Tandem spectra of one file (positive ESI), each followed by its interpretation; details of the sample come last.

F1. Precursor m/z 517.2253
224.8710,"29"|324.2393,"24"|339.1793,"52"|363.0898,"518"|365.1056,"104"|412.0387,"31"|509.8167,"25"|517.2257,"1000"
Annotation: C22H38NaO12+; most likely C22H38O12 as [M+Na]+. No structure assigned. Confidence 0.98. It comes off at 3.9 min.
Peak assignments: 363.0898 = C12H20NaO11+ (C10H18O lost); 365.1056 = C12H22NaO11+ (C10H16O lost); 517.2257 = C22H38NaO12+ precursor

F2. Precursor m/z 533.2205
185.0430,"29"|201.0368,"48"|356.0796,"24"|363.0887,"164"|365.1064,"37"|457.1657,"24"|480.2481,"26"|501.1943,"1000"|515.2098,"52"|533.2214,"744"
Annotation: C22H38NaO13+; most likely C22H38O13 as [M+Na]+. No structure assigned. Confidence 0.97. It comes off at 4.3 min.
Peak assignments: 201.0368 = C6H10NaO6+; 363.0887 = C12H20NaO11+ (C10H18O2 lost); 501.1943 = C21H34NaO12+ (CH4O lost); 515.2098 = C22H36NaO12+ (H2O lost); 533.2214 = C22H38NaO13+ precursor

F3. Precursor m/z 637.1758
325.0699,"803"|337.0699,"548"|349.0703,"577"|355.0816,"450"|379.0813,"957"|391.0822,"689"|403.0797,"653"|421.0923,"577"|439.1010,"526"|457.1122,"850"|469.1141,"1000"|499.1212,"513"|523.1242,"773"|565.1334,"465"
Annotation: Level 3: related to the [M+H]+ ion of 5,7-dihydroxy-3-(4-hydroxyphenyl)-6,8-bis[3,4,5-trihydroxy-6-(hydroxymethyl)oxan-2-yl]chromen-4-one, O=c1c(-c2ccc(O)cc2)coc2c(C3OC(CO)C(O)C(O)C3O)c(O)c(C3OC(CO)C(O)C(O)C3O)c(O)c12, with +C2H2O (+42.0106 Da). That gives C29H32O16 ([M+H]+). The scaffold is a hypothesis. It comes off at 4.4 min.
Peak assignments: 325.0699 = C18H13O6+; 337.0699 = C19H13O6+; 349.0703 = C20H13O6+; 355.0816 = C19H15O7+; 379.0813 = C21H15O7+; 439.1010 = C23H19O9+ (C6H14O7 lost); 457.1122 = C23H21O10+ (C6H12O6 lost); 469.1141 = C24H21O10+ (C5H12O6 lost); 499.1212 = C25H23O11+ (C4H10O5 lost); 523.1242 = C27H23O11+ (C2H10O5 lost); 565.1334 = C29H25O12+ (H8O4 lost)

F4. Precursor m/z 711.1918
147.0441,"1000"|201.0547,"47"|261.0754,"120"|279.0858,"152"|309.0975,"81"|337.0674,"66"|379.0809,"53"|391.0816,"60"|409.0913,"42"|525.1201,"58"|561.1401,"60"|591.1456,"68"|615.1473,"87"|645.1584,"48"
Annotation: C35H35O16+; most likely C35H34O16 as [M+H]+. No structure assigned. Confidence 0.93. It comes off at 4.6 min.
Peak assignments: 147.0441 = C9H7O2+; 201.0547 = C12H9O3+; 261.0754 = C14H13O5+; 279.0858 = C14H15O6+; 309.0975 = C15H17O7+; 379.0809 = C21H15O7+; 391.0816 = C22H15O7+; 409.0913 = C22H17O8+; 561.1401 = C30H25O11+ (C5H10O5 lost); 615.1473 = C33H27O12+ (C2H8O4 lost); 645.1584 = C34H29O13+ (CH6O3 lost)

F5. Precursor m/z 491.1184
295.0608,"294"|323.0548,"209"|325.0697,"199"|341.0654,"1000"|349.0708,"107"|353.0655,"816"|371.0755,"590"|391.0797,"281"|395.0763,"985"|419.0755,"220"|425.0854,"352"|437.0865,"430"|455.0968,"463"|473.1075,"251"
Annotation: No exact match. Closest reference: Swertiajaponin, COc1cc2oc(-c3ccc(O)c(O)c3)cc(=O)c2c(O)c1C1OC(CO)C(O)C(O)C1O ([M+H]+ 463.1235), shifted by +27.9949 (+CO). That gives C23H22O12 ([M+H]+). The scaffold is a hypothesis. It comes off at 4.6 min.
Peak assignments: 323.0548 = C18H11O6+ (C5H12O6 lost); 325.0697 = C18H13O6+ (C5H10O6 lost); 341.0654 = C18H13O7+ (C5H10O5 lost); 353.0655 = C19H13O7+ (C4H10O5 lost); 371.0755 = C19H15O8+ (C4H8O4 lost); 391.0797 = C22H15O7+ (CH8O5 lost); 395.0763 = C21H15O8+ (C2H8O4 lost); 419.0755 = C23H15O8+ (H8O4 lost); 425.0854 = C22H17O9+ (CH6O3 lost); 437.0865 = C23H17O9+ (3 H2O lost); 455.0968 = C23H19O10+ (2 H2O lost); 473.1075 = C23H21O11+ (H2O lost)

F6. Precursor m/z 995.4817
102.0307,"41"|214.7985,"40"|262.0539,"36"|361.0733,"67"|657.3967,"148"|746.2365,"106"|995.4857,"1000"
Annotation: The ion is C48H76NaO20+. Confidence 0.91. It comes off at 5.1 min.
Chance of each structure for C48H76O20 [M+Na]+: CC1(C)CCC2(C(=O)OC3OC(CO)C(O)C(O)C3O)CCC3(C)C(=CCC4C5(C)CCC(OC6OC(C(=O)O)C(O)C(O)C6OC6OC(CO)C(O)C(O)C6O)C(C)(CO)C5CCC43C)C2C1 0.23; Calendasaponin B, CC1(C)CCC2(C(=O)OC3OC(CO)C(O)C(O)C3O)C(O)CC3(C)C(=CCC4C5(C)CCC(OC6OC(C(=O)O)C(O)C(OC7OC(CO)C(O)C(O)C7O)C6O)C(C)(C)C5CCC43C)C2C1 0.15; CC1(C)CCC2(C(=O)OC3OC(CO)C(O)C(O)C3O)C(O)CC3(C)C(=CCC4C5(C)CCC(OC6OC(C(=O)O)C(O)C(O)C6OC6OC(CO)C(O)C(O)C6O)C(C)(C)C5CCC43C)C2C1 0.08; other 0.54

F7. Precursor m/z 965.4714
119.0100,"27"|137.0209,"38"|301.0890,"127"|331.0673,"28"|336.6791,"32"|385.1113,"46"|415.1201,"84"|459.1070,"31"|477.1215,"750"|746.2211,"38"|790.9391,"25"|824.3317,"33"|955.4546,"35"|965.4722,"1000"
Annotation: C47H74NaO19+; most likely C47H74O19 as [M+Na]+. No structure assigned. Confidence 0.92. It comes off at 5.6 min.
Peak assignments: 137.0209 = C5H6NaO3+; 301.0890 = C11H18NaO8+; 965.4722 = C47H74NaO19+ precursor

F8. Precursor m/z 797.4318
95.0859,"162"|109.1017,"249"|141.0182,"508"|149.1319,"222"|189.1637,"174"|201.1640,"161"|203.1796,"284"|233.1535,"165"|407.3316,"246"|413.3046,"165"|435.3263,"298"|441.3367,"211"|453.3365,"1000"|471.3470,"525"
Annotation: C41H65O15+; most likely C41H64O15 as [M+H]+. No structure assigned. Confidence 0.93. It comes off at 5.9 min.
Peak assignments: 95.0859 = C7H11+; 109.1017 = C8H13+; 141.0182 = C6H5O4+; 149.1319 = C11H17+; 189.1637 = C14H21+; 201.1640 = C15H21+; 203.1796 = C15H23+; 233.1535 = C15H21O2+; 407.3316 = C29H43O+; 413.3046 = C27H41O3+; 435.3263 = C30H43O2+; 441.3367 = C29H45O3+; 453.3365 = C30H45O3+; 471.3470 = C30H47O4+

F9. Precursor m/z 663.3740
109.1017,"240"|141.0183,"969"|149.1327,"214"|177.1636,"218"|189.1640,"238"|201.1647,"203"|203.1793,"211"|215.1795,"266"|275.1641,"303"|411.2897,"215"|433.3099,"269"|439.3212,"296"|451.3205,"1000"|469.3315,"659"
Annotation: C36H55O11+; most likely C36H54O11 as [M+H]+. No structure assigned. Confidence 0.92. It comes off at 6.1 min.
Chance of each structure for C36H54O11 [M+H]+: CC1(C(=O)O)CC(=O)C2(C)CCC3(C)C(=CCC4C5(C)CCC(OC6OC(C(=O)O)C(O)C(O)C6O)C(C)(CO)C5CCC43C)C2C1 0.11; other 0.89
Peak assignments: 109.1017 = C8H13+; 141.0183 = C6H5O4+; 149.1327 = C11H17+; 177.1636 = C13H21+; 189.1640 = C14H21+; 201.1647 = C15H21+; 203.1793 = C15H23+; 215.1795 = C16H23+; 275.1641 = C17H23O3+; 411.2897 = C27H39O3+; 433.3099 = C30H41O2+; 439.3212 = C29H43O3+; 451.3205 = C30H43O3+; 469.3315 = C30H45O4+ (C6H10O7 lost)

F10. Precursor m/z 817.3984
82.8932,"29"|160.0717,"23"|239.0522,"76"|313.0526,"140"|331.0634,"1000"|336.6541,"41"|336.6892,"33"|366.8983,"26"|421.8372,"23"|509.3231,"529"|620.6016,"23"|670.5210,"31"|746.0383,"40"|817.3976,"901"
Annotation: C41H62NaO15+; most likely C41H62O15 as [M+Na]+. No structure assigned. Confidence 0.95. It comes off at 6.1 min.
Peak assignments: 239.0522 = C9H12NaO6+; 313.0526 = C11H14NaO9+; 331.0634 = C11H16NaO10+; 509.3231 = C30H46NaO5+; 817.3976 = C41H62NaO15+ precursor

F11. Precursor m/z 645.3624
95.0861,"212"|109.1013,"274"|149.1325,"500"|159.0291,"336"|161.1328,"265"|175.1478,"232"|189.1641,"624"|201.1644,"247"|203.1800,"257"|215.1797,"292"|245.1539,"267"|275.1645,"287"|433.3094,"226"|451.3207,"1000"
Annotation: The ion is C36H53O10+. Confidence 0.96. It comes off at 6.1 min.
Peak assignments: 95.0861 = C7H11+; 109.1013 = C8H13+; 149.1325 = C11H17+; 159.0291 = C6H7O5+; 161.1328 = C12H17+; 175.1478 = C13H19+; 189.1641 = C14H21+; 201.1644 = C15H21+; 203.1800 = C15H23+; 215.1797 = C16H23+; 245.1539 = C16H21O2+; 275.1645 = C17H23O3+; 433.3094 = C30H41O2+; 451.3207 = C30H43O3+ (C6H10O7 lost)

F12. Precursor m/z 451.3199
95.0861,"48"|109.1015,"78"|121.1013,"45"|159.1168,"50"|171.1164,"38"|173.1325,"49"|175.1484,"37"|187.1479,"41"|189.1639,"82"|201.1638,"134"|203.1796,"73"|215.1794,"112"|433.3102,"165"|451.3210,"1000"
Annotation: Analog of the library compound (CC(=CCCC(C)C1CCC2(C)C3=CCC4C(C)(C)C(=O)CCC4(C)C3CCC12C)C(=O)O); mass difference -4.0313, -H4. Likely C30H42O3, observed as [M+H]+. Treat the relationship as a lead only. Possibly an in-source product of F9. It comes off at 6.2 min.
Peak assignments: 95.0861 = C7H11+; 109.1015 = C8H13+; 121.1013 = C9H13+; 159.1168 = C12H15+; 171.1164 = C13H15+; 173.1325 = C13H17+; 175.1484 = C13H19+; 187.1479 = C14H19+; 189.1639 = C14H21+; 201.1638 = C15H21+; 203.1796 = C15H23+; 215.1794 = C16H23+; 433.3102 = C30H41O2+ (H2O lost); 451.3210 = C30H43O3+ precursor

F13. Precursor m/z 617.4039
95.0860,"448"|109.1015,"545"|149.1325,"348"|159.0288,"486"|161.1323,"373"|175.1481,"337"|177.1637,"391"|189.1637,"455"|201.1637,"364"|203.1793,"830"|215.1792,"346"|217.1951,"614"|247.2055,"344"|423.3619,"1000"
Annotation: The ion is C36H57O8+. Confidence 1.00. It comes off at 6.7 min.
Chance of each structure for C36H58O9 [M+H-H2O]+: soyasapogenol B 3-O-beta-glucuronide, CC1(C)CC(O)C2(C)CCC3(C)C(=CCC4C5(C)CCC(OC6OC(C(=O)O)C(O)C(O)C6O)C(C)(CO)C5CCC43C)C2C1 0.22; other 0.78
Peak assignments: 95.0860 = C7H11+; 109.1015 = C8H13+; 149.1325 = C11H17+; 159.0288 = C6H7O5+; 161.1323 = C12H17+; 175.1481 = C13H19+; 177.1637 = C13H21+; 189.1637 = C14H21+; 201.1637 = C15H21+; 203.1793 = C15H23+; 215.1792 = C16H23+; 217.1951 = C16H25+; 247.2055 = C17H27O+; 423.3619 = C30H47O+ (C6H10O7 lost)

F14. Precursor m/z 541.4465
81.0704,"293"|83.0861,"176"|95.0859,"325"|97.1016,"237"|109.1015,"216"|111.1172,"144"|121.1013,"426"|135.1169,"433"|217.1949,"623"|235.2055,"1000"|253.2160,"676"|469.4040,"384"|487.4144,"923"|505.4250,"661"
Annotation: The ion is C32H61O6+. Confidence 0.94. It comes off at 7.6 min.
Peak assignments: 81.0704 = C6H9+; 83.0861 = C6H11+; 95.0859 = C7H11+; 97.1016 = C7H13+; 109.1015 = C8H13+; 111.1172 = C8H15+; 121.1013 = C9H13+; 135.1169 = C10H15+; 217.1949 = C16H25+; 235.2055 = C16H27O+; 253.2160 = C16H29O2+; 469.4040 = C32H53O2+ (H8O4 lost); 487.4144 = C32H55O3+ (3 H2O lost); 505.4250 = C32H57O4+ (2 H2O lost)

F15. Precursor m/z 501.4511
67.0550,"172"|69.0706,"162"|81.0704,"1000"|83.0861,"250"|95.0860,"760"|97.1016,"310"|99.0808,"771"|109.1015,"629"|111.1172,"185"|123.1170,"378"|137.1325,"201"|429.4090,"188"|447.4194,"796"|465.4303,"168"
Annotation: C30H61O5+; most likely C30H60O5 as [M+H]+. No structure assigned. Confidence 0.95. It comes off at 7.8 min.
Chance of each structure for C30H60O5 [M+H]+: 15,28,30-trihydroxytriacontanoic acid, O=C(O)CCCCCCCCCCCCCC(O)CCCCCCCCCCCCC(O)CCO 0.06; 2-[2,2,3,3-tetrakis(2-hydroxyethyl)cycloicosyl]ethanol, OCCC1CCCCCCCCCCCCCCCCCC(CCO)(CCO)C1(CCO)CCO 0.04; other 0.90
Peak assignments: 67.0550 = C5H7+; 69.0706 = C5H9+; 81.0704 = C6H9+; 83.0861 = C6H11+; 95.0860 = C7H11+; 97.1016 = C7H13+; 99.0808 = C6H11O+; 109.1015 = C8H13+; 111.1172 = C8H15+; 123.1170 = C9H15+; 137.1325 = C10H17+; 429.4090 = C30H53O+ (H8O4 lost); 447.4194 = C30H55O2+ (3 H2O lost); 465.4303 = C30H57O3+ (2 H2O lost)

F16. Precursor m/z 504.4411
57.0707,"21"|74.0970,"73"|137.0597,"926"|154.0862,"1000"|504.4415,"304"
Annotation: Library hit: C(CCCCCCCCCCCCCCCCCCCCC)CC(=O)NCCc1ccc(O)c(O)c1; C32H57NO3; [M+H]+. Chain isomers are possible. It comes off at 7.9 min.
Peak assignments: 57.0707 = C4H9+; 137.0597 = C8H9O2+; 154.0862 = C8H12NO2+; 504.4415 = C32H58NO3+ precursor

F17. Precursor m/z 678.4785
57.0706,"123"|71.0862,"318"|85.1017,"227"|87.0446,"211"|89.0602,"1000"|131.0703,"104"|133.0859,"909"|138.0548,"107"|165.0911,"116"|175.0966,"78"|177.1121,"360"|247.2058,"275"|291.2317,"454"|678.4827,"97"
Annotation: The ion is C35H68NO11+. Confidence 0.99. It comes off at 8.5 min.
Peak assignments: 57.0706 = C4H9+; 71.0862 = C5H11+; 85.1017 = C6H13+; 87.0446 = C4H7O2+; 89.0602 = C4H9O2+; 131.0703 = C6H11O3+; 133.0859 = C6H13O3+; 165.0911 = C10H13O2+; 175.0966 = C8H15O4+; 177.1121 = C8H17O4+; 247.2058 = C17H27O+; 291.2317 = C19H31O2+; 678.4827 = C35H68NO11+ precursor

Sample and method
Organism: Amphicarpaea bracteata
Instrument: Orbitrap Fusion
Run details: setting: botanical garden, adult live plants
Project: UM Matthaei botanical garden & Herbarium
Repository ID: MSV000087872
